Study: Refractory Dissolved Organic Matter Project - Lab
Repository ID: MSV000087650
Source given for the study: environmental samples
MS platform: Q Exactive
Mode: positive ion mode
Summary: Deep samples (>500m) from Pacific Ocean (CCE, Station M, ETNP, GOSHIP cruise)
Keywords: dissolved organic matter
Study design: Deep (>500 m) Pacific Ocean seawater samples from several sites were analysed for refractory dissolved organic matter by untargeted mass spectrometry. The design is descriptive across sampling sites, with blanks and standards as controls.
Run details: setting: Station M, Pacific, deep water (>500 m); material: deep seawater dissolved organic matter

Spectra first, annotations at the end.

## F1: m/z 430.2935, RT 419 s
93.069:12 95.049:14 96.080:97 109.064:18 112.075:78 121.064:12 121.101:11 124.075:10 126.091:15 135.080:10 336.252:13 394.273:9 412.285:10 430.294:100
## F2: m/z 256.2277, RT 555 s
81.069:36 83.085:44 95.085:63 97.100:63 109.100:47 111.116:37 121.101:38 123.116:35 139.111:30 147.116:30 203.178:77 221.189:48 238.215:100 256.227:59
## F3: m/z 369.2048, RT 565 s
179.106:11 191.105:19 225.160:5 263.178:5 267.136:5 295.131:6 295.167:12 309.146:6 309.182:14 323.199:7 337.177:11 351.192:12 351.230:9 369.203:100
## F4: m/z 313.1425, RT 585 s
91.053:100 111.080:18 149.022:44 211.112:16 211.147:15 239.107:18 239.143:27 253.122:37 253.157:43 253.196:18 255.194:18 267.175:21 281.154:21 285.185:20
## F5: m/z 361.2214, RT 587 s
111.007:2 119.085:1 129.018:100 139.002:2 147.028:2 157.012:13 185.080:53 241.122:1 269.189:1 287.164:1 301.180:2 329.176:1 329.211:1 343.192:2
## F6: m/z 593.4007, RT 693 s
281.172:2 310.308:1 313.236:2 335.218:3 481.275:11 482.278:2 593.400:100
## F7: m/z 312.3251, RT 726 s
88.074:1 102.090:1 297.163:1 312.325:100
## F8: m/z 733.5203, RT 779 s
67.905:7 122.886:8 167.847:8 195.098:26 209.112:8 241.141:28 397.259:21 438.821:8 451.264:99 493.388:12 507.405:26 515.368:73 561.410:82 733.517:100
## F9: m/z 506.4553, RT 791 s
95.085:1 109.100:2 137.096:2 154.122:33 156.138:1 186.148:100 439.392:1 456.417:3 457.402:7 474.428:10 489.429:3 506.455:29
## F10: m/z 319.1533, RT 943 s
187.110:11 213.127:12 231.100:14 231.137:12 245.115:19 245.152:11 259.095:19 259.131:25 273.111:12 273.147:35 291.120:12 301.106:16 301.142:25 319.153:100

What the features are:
F1 (430.2935): Composition C26H40NO4+; not identified further.
F2 (256.2277): Assigned ions: 238.215 C15H28NO+, 203.178 C15H23+, 95.085 C7H11+. Composition C15H30NO2+; not identified further.
F3 (369.2048): Composition C23H29O4+; not identified further.
F4 (313.1425): Composition C19H21O4+; not identified further.
F5 (361.2214): Tributyl citrate, C18H32O7, [M+H]+, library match (level 2). SMILES CCCCOC(=O)CC(O)(CC(=O)OCCCC)C(=O)OCCCC
F6 (593.4007): Likely formula C32H58O8 ([M+Na]+, ion C32H58NaO8+). Likely class: Fatty Acyls.
F7 (312.3251): Likely formula C20H41NO ([M+H]+, ion C20H42NO+).
Candidates for C20H41NO [M+H]+, with the chance of each: 0.47 4-hexadecylmorpholine, CCCCCCCCCCCCCCCCN1CCOCC1; 0.09 2-hexadecyloxazinane, CCCCCCCCCCCCCCCCN1CCCCO1; 0.09 Icosanamide, CCCCCCCCCCCCCCCCCCCC(N)=O; 0.35 none of these
F8 (733.5203): Likely formula C41H74O9 ([M+Na]+, ion C41H74NaO9+).
F9 (506.4553): Assigned ions: 474.428 C31H56NO2+, 186.148 C10H20NO2+, 154.122 C9H16NO+. Composition C32H60NO3+; not identified further.
F10 (319.1533): Fragments: 301.142 C18H21O4+, 273.147 C17H21O3+, 259.131 C16H19O3+, 259.095 C15H15O4+, 245.115 C15H17O3+, 231.100 C14H15O3+. Likely formula C18H22O5 ([M+H]+, ion C18H23O5+).
